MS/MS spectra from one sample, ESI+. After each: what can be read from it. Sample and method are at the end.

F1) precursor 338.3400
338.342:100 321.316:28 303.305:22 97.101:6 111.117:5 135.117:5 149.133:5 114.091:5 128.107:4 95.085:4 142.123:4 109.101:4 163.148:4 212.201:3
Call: Main product ions: 321.316 C22H41O+, 303.305 C22H39+. [M+H]+ of FA 22:1 amide, C22H43NO; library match, given at the level the spectrum supports. Retention time: 13.8 min.

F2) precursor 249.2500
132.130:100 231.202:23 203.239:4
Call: Not annotated. Retention time: 10.2 min.

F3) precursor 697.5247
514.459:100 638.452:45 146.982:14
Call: Peaks explained: 638.452 C34H66NNaO6P+, 514.459 C32H61NNaO2+, 146.982 C2H5NaO4P+. [M+Na]+ of SM 32:1;O2, C37H75N2O6P. (p = 0.97). Retention time: 16.0 min.

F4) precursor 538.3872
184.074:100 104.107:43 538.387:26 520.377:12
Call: Fragments: 520.377 C27H55NO6P+, 184.074 C5H15NO4P+, 104.107 C5H14NO+. [M+H]+ of LPC 19:0, C27H56NO7P (rule-based lipid annotation). Branching and the place of the chain on the backbone are not determined. Retention time: 10.1 min.

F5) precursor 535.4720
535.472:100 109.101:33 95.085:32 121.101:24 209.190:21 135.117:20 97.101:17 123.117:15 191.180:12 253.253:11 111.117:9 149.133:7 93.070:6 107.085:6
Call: Assigned ions: 209.190 C14H25O+, 121.101 C9H13+, 109.101 C8H13+, 95.085 C7H11+. The ion is C34H63O4+. (p = 0.95). Retention time: 13.9 min.

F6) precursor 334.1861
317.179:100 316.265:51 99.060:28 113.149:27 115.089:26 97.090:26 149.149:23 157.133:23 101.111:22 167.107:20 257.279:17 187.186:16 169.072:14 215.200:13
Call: Unassigned. Retention time: 13.4 min.

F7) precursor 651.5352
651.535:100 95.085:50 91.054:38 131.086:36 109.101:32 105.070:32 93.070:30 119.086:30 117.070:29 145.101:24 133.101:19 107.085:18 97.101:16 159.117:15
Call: C43H71O4+; most likely C43H72O5 as [M+H-H2O]+. No structure assigned. (p = 0.95). Retention time: 16.8 min.

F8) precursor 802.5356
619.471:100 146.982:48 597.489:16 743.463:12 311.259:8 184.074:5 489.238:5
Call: Fragments: 743.463 C41H69NaO8P+, 597.489 C39H65O4+, 146.982 C2H5NaO4P+. C44H78NNaO8P+; most likely C44H78NO8P as [M+Na]+. No structure assigned. (p = 0.98). Retention time: 16.8 min.

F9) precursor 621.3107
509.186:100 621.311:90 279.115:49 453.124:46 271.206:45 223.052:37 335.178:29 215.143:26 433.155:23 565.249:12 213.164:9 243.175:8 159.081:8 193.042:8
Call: Main product ions: 509.186 C25H35O7P2+, 453.124 C21H27O7P2+, 279.115 C15H20O3P+. C33H51O7P2+; most likely C33H50O7P2 as [M+H]+. No structure assigned. Class: Benzene and substituted derivatives. (p = 0.96). Retention time: 12.2 min.
Candidates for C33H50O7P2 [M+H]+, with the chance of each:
CC(C)(C)c1ccc(OP2OCC3(CO2)COP(=O)(Oc2ccc(C(C)(C)C)cc2C(C)(C)C)OC3)c(C(C)(C)C)c1: 0.30
CC(C)(C)c1ccc(OP2(=O)OCC3(CO2)COP(=O)(c2ccc(C(C)(C)C)cc2C(C)(C)C)OC3)c(C(C)(C)C)c1 (in silico): 0.04
none of these: 0.66

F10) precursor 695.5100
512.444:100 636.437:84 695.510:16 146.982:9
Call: Fragments: 636.437 C34H64NNaO6P+, 146.982 C2H5NaO4P+. C37H73N2NaO6P+; most likely C37H73N2O6P as [M+Na]+. No structure assigned. (p = 0.99). Retention time: 13.9 min.

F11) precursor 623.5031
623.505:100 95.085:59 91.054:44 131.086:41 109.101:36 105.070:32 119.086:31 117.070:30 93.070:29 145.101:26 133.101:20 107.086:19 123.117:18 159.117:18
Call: Fragment formulas: 131.086 C10H11+, 109.101 C8H13+, 95.085 C7H11+, 91.054 C7H7+. C41H67O4+; most likely C41H68O5 as [M+H-H2O]+. No structure assigned. (p = 0.96). Retention time: 14.7 min.

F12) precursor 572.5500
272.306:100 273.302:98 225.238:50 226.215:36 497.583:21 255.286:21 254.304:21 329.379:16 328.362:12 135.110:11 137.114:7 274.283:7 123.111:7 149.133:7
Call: Unknown. Retention time: 16.2 min.

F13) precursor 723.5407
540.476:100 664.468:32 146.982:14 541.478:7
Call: Main product ions: 664.468 C36H68NNaO6P+, 146.982 C2H5NaO4P+. [M+Na]+ of SM 34:2;O2, C39H77N2O6P. (p = 0.97). Retention time: 16.3 min.

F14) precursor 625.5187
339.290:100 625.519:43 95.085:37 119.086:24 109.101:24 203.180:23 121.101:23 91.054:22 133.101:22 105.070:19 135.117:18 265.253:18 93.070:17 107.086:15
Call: Fragments: 339.290 C21H39O3+, 203.180 C15H23+, 121.101 C9H13+, 119.086 C9H11+, 109.101 C8H13+, 95.085 C7H11+. C41H69O4+; most likely C41H70O5 as [M+H-H2O]+. No structure assigned. Class: Glycerolipids. (p = 0.98). Retention time: 15.5 min.

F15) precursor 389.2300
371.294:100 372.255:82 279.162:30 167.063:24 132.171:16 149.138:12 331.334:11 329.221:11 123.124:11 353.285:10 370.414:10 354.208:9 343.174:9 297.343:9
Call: Unassigned. Retention time: 10.4 min.

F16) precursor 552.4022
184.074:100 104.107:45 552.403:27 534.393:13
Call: Assigned ions: 534.393 C28H57NO6P+, 184.074 C5H15NO4P+, 104.107 C5H14NO+. [M+H]+ of LPC 20:0, C28H58NO7P (rule-based lipid annotation). Retention time: 11.1 min.

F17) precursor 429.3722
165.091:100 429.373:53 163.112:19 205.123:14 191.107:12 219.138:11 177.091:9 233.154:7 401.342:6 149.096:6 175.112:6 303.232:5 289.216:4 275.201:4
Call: Assigned ions: 219.138 C14H19O2+, 205.123 C13H17O2+, 191.107 C12H15O2+, 177.091 C11H13O2+, 165.091 C10H13O2+, 163.112 C11H15O+. The ion is C29H49O2+. (p = 0.99). Retention time: 16.0 min.

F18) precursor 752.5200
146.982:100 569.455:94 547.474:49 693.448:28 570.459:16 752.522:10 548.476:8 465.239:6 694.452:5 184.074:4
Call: C40H76NNaO8P+; most likely C40H76NO8P as [M+Na]+. No structure assigned. (p = 0.99). Retention time: 16.7 min.

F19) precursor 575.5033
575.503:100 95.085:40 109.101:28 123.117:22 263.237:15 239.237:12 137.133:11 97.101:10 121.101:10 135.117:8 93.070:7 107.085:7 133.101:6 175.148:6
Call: Assigned ions: 263.237 C18H31O+, 239.237 C16H31O+, 137.133 C10H17+, 123.117 C9H15+, 109.101 C8H13+, 95.085 C7H11+. The ion is C37H67O4+. (p = 0.99). Retention time: 15.3 min.

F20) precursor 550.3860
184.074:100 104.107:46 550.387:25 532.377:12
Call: Level 3: LPC 20:1 | C28H56NO7P | [M+H]+. Retention time: 9.3 min.

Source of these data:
Sample origin: Homo sapiens
Instrument: LTQ Velos ETD
Sample: material: blood plasma; method: LC-MS/MS lipidomics positive mode; clinical group: reference population, no known metabolic disease
Dataset: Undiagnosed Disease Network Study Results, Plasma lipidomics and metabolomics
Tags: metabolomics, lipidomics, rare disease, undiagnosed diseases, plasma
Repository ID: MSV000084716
